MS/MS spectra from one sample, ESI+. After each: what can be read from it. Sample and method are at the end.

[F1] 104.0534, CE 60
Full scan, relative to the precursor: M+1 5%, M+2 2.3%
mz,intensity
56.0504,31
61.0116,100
Ion C4H10NS+, likely [M+H]+ of C4H9NS; structure open. Confidence 0.97. Eluted at 135 s.
Candidates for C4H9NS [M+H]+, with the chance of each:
  CSCCC=N (in silico) (15%)
  1-(methylsulfanylmethyl)aziridine, CSCN1CC1 (8%)
  N-(methylsulfanylmethyl)ethenamine, C=CNCSC (7%)
  something else (70%)
Peaks:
  56.0504 C3H6N+ (CH4S lost)
  61.0116 C2H5S+ (C2H5N lost)

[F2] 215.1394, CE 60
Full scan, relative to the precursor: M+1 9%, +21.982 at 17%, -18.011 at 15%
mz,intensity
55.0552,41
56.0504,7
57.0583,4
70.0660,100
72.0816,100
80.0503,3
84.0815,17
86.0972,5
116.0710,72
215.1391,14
Tentative: Valylproline (C10H18N2O3, [M+H]+), NC(C(=O)N1CCCC1C(=O)O)C(C)C, or a close isomer. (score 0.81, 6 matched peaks). Eluted at 158 s.
Peaks:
  55.0552 C4H7+
  70.0660 C4H8N+
  72.0816 C4H10N+
  84.0815 C5H10N+
  86.0972 C5H12N+
  116.0710 C5H10NO2+ (C5H9NO lost)
  215.1391 precursor

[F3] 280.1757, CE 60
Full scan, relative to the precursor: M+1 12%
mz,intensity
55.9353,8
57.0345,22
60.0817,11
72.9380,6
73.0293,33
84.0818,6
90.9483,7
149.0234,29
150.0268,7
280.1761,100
Ion formula C12H26NO6+; adduct and structure open. Confidence 0.91. Eluted at 144 s.
Peaks:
  57.0345 C3H5O+
  60.0817 C3H10N+
  73.0293 C3H5O2+
  84.0818 C5H10N+
  280.1761 precursor

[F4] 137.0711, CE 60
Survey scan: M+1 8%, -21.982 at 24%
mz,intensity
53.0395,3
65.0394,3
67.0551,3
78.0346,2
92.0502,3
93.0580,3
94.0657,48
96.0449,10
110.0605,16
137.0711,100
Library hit: 1-Methylnicotinamide; C7H9N2O; [M]+; C[n+]1cccc(C(N)=O)c1. Regioisomers cannot be ruled out by MS2. Eluted at 80 s.
Peaks:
  53.0395 C4H5+ (C3H4N2O lost)
  65.0394 C5H5+ (C2H4N2O lost)
  67.0551 C5H7+ (C2H2N2O lost)
  78.0346 C5H4N+ (C2H5NO lost)
  92.0502 C6H6N+ (CH3NO lost)
  94.0657 C6H8N+ (HNCO lost)
  96.0449 C5H6NO+ (C2H3N lost)
  110.0605 C6H8NO+ (HCN lost)
  137.0711 precursor

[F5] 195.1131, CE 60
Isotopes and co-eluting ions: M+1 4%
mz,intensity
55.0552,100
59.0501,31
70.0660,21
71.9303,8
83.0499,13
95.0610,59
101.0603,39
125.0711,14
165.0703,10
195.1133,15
Ion formula C10H15N2O2+; adduct and structure open. Confidence 0.94. Eluted at 133 s.
Peaks:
  55.0552 C4H7+
  59.0501 C3H7O+
  70.0660 C4H8N+
  83.0499 C5H7O+
  95.0610 C5H7N2+
  101.0603 C5H9O2+ (C5H6N2 lost)
  125.0711 C6H9N2O+ (C4H6O lost)
  195.1133 precursor

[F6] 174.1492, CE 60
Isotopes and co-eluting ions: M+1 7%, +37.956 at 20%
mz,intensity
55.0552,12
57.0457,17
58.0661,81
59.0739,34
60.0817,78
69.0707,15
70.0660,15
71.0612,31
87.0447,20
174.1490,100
Ion formula C9H20NO2+; adduct and structure open. Confidence 1.00. Eluted at 161 s.
Candidates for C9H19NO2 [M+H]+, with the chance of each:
  3-methyl-2-(trimethylammonio)pentanoate, CCC(C)C(C(=O)[O-])[N+](C)(C)C (16%)
  [(1S)-1-carboxy-3-methylbutyl]-trimethylazanium, CC(C)CC(C(=O)[O-])[N+](C)(C)C (11%)
  something else (73%)
Peaks:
  55.0552 C4H7+
  58.0661 C3H8N+
  60.0817 C3H10N+
  69.0707 C5H9+
  70.0660 C4H8N+
  87.0447 C4H7O2+ (C5H13N lost)
  174.1490 precursor

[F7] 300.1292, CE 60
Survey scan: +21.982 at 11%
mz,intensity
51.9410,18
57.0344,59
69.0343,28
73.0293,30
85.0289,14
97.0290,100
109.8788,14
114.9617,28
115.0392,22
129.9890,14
Ion C10H22NO9+, likely [M+NH4]+ of C10H18O9; structure open. Confidence 0.97. Eluted at 109 s.
Candidates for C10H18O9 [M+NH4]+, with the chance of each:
  OCC1OC(OC2OCC(O)C(O)C2O)C(O)C1O (5%)
  Arabinopyranobiose, OC1COC(OC2C(O)COC(O)C2O)C(O)C1O (5%)
  2-O-b-Xylopyranosyl-arabinose, OC1COC(OC2C(O)OCC(O)C2O)C(O)C1O (3%)
  5-O-Xylopyranosyl-arabinose, OC1COC(OCC2OC(O)C(O)C2O)C(O)C1O (3%)
  something else (84%)
Peaks:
  57.0344 C3H5O+
  69.0343 C4H5O+
  73.0293 C3H5O2+
  85.0289 C4H5O2+
  97.0290 C5H5O2+
  115.0392 C5H7O3+

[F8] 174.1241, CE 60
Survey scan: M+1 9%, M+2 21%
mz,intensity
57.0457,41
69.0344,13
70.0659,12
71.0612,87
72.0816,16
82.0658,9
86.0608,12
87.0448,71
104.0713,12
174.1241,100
Ion C7H16N3O2+, likely [M+H]+ of C7H15N3O2; structure open. Class: Carboxylic acids and derivatives. Confidence 0.95. Eluted at 154 s.
Candidates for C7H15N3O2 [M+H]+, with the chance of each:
  CN=C(NC)NCCCC(=O)O (in silico) (21%)
  something else (79%)
Peaks:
  57.0457 C2H5N2+
  69.0344 C4H5O+
  70.0659 C4H8N+
  71.0612 C3H7N2+
  72.0816 C4H10N+
  82.0658 C5H8N+ (C2H8N2O2 lost)
  86.0608 C4H8NO+ (C3H8N2O lost)
  87.0448 C4H7O2+ (C3H9N3 lost)
  104.0713 C4H10NO2+ (C3H6N2 lost)
  174.1241 precursor

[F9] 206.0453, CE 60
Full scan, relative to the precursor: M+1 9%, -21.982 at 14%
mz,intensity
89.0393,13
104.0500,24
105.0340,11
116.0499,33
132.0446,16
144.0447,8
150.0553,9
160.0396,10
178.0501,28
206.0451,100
Ion C10H8NO4+, likely [M+H]+ of C10H7NO4; structure open. Confidence 0.97. Eluted at 171 s.
Peaks:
  89.0393 C7H5+
  104.0500 C7H6N+
  105.0340 C7H5O+
  116.0499 C8H6N+ (C2H2O4 lost)
  132.0446 C8H6NO+ (C2H2O3 lost)
  144.0447 C9H6NO+ (CH2O3 lost)
  150.0553 C8H8NO2+ (C2O2 lost)
  160.0396 C9H6NO2+ (CH2O2 lost)
  178.0501 C9H8NO3+ (CO lost)
  206.0451 precursor

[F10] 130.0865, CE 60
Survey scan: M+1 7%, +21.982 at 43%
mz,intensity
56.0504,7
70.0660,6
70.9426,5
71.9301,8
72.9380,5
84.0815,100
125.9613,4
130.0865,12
Ion C6H12NO2+, likely [M+H]+ of C6H11NO2; structure open. Confidence 0.96. Eluted at 129 s.
Candidates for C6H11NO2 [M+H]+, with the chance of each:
  Pipecolic acid, O=C(O)C1CCCCN1 (48%)
  N-Methyl-L-proline, CN1CCCC1C(=O)O (4%)
  something else (48%)
Peaks:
  56.0504 C3H6N+ (C3H6O2 lost)
  70.0660 C4H8N+ (C2H4O2 lost)
  84.0815 C5H10N+ (CH2O2 lost)
  130.0865 precursor

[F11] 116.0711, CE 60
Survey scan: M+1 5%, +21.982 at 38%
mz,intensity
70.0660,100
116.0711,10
Best structure, with high confidence: Proline, O=C(O)C1CCCN1 (C5H9NO2, [M+H]+). Confidence 0.92. Eluted at 88 s.
Candidates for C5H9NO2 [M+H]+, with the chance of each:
  Proline, O=C(O)C1CCCN1 (92%)
  something else (8%)
Peaks:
  70.0660 C4H8N+ pyrrolinium (proline/pyrrolidine immonium)
  116.0711 precursor

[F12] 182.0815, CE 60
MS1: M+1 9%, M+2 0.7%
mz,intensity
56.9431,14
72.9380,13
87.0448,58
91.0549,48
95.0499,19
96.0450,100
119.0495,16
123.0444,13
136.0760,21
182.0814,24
Ion C9H12NO3+, likely [M+H]+ of C9H11NO3; structure open. Confidence 0.93. Eluted at 148 s.
Candidates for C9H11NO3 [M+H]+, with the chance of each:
  Tyrosine, NC(Cc1ccc(O)cc1)C(=O)O (18%)
  o-Tyrosine, NC(Cc1ccccc1O)C(=O)O (5%)
  something else (77%)
Peaks:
  87.0448 C4H7O2+ (C5H5NO lost)
  91.0549 C7H7+ (C2H5NO3 lost)
  95.0499 C6H7O+ (C3H5NO2 lost)
  96.0450 C5H6NO+ (C4H6O2 lost)
  119.0495 C8H7O+ (CH5NO2 lost)
  123.0444 C7H7O2+ (C2H5NO lost)
  136.0760 C8H10NO+ (CH2O2 lost)
  182.0814 precursor

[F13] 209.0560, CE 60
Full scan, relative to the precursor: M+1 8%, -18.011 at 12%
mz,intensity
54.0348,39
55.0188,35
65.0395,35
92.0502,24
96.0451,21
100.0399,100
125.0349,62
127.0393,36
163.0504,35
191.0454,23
Ion formula C9H9N2O4+; adduct and structure open. Confidence 0.97. Eluted at 131 s.
Peaks:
  54.0348 C3H4N+
  55.0188 C3H3O+
  65.0395 C5H5+
  92.0502 C6H6N+
  96.0451 C5H6NO+
  100.0399 C4H6NO2+
  125.0349 C5H5N2O2+ (C4H4O2 lost)
  127.0393 C6H7O3+ (C3H2N2O lost)
  163.0504 C8H7N2O2+ (CH2O2 lost)
  191.0454 C9H7N2O3+ (H2O lost)

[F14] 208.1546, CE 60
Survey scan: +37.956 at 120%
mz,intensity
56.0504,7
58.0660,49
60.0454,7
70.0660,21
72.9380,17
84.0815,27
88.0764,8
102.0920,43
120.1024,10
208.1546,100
Ion formula C9H22NO4+; adduct and structure open. Confidence 0.92. Eluted at 99 s.
Peaks:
  56.0504 C3H6N+
  58.0660 C3H8N+
  60.0454 C2H6NO+
  70.0660 C4H8N+
  84.0815 C5H10N+
  88.0764 C4H10NO+
  102.0920 C5H12NO+
  120.1024 C5H14NO2+ (C4H8O2 lost)
  208.1546 precursor

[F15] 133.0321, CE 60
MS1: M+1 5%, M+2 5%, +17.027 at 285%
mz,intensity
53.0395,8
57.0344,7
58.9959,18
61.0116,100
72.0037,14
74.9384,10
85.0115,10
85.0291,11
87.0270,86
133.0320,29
Ion C5H9O2S+, likely [M+H]+ of C5H8O2S; structure open. Confidence 0.91. Eluted at 133 s.
Candidates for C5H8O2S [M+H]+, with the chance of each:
  3-methylsulfanyloxolan-2-one, CSC1CCOC1=O (42%)
  something else (58%)
Peaks:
  53.0395 C4H5+ (CH4O2S lost)
  57.0344 C3H5O+ (C2H4OS lost)
  58.9959 C2H3S+ (C3H6O2 lost)
  61.0116 C2H5S+ (C3H4O2 lost)
  85.0115 C4H5S+ (CH4O2 lost)
  85.0291 C4H5O2+ (CH4S lost)
  87.0270 C4H7S+ (CH2O2 lost)
  133.0320 precursor

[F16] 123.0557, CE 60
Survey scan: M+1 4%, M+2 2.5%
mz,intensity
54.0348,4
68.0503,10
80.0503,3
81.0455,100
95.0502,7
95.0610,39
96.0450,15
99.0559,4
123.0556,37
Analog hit: Pyrazinamide | NC(=O)c1cnccn1 | [M+H]+ | delta -0.9952 | +CH -N. 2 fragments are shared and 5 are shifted. Formula C6H6N2O, [M+H]+. The link is tentative. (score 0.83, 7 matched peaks). Eluted at 129 s.
Peaks:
  54.0348 C3H4N+ (C3H3NO lost)
  68.0503 C4H6N+ (C2HNO lost)
  80.0503 C5H6N+ (HNCO lost)
  81.0455 C4H5N2+ (C2H2O lost)
  95.0610 C5H7N2+ (CO lost)
  96.0450 C5H6NO+ (HCN lost)
  123.0556 precursor

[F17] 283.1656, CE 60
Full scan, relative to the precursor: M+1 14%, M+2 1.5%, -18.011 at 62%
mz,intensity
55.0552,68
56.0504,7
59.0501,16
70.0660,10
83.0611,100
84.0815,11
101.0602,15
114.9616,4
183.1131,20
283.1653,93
Ion formula C14H23N2O4+; adduct and structure open. This ion alone may not settle the call. Confidence 0.91. Eluted at 167 s.
Peaks:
  55.0552 C4H7+
  56.0504 C3H6N+
  59.0501 C3H7O+
  70.0660 C4H8N+
  83.0611 C4H7N2+
  84.0815 C5H10N+
  101.0602 C5H9O2+
  183.1131 C9H15N2O2+
  283.1653 precursor

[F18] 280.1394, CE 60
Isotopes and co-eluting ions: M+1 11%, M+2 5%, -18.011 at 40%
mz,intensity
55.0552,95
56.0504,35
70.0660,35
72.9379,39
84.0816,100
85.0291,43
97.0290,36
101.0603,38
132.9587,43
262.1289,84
Ion C11H22NO7+, likely [M+H]+ of C11H21NO7; structure open. Confidence 0.97. Eluted at 96 s.
Candidates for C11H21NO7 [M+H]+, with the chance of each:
  O=C(O)CCCCNCC(=O)C(O)C(O)C(O)CO (18%)
  O=C(O)CCCCNCC1(O)OC(CO)C(O)C1O (in silico) (11%)
  something else (71%)
Peaks:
  55.0552 C4H7+
  56.0504 C3H6N+
  70.0660 C4H8N+
  84.0816 C5H10N+
  85.0291 C4H5O2+
  97.0290 C5H5O2+
  101.0603 C5H9O2+

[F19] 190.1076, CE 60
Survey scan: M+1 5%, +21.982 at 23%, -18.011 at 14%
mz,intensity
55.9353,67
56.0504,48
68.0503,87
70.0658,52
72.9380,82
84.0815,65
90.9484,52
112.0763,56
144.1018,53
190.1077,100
Ion formula C8H16NO4+; adduct and structure open. Confidence 1.00. Eluted at 125 s.
Peaks:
  56.0504 C3H6N+
  68.0503 C4H6N+
  70.0658 C4H8N+
  84.0815 C5H10N+
  112.0763 C6H10NO+ (C2H6O3 lost)
  144.1018 C7H14NO2+ (CH2O2 lost)
  190.1077 precursor

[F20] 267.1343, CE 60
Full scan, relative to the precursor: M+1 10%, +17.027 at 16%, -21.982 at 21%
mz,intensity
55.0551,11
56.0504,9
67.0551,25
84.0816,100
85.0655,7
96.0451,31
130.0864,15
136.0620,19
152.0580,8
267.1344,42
Ion formula C13H19N2O4+; adduct and structure open. Class: Carboxylic acids and derivatives. Confidence 0.96. Eluted at 154 s.
Candidates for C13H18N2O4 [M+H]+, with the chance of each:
  CC(=O)NC(CCCCn1ccc(=O)cc1)C(=O)O (in silico) (12%)
  CC(=O)NC(CCCC[n+]1cccc(O)c1)C(=O)[O-] (in silico) (3%)
  something else (85%)
Peaks:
  55.0551 C4H7+
  56.0504 C3H6N+
  67.0551 C5H7+
  84.0816 C5H10N+
  85.0655 C5H9O+
  96.0451 C5H6NO+
  130.0864 C6H12NO2+
  136.0620 C4H10NO4+
  267.1344 precursor

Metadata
Mass spectrometer: Thermo Q Exactive Orbitrap
Run type: pooled QC
Sample metadata: duration: 2 weeks; chromatography: Reversed phase; ACQUITY UPLC HSS T3 (100 x 2.1mm, 1.8um); material: Feces
Project: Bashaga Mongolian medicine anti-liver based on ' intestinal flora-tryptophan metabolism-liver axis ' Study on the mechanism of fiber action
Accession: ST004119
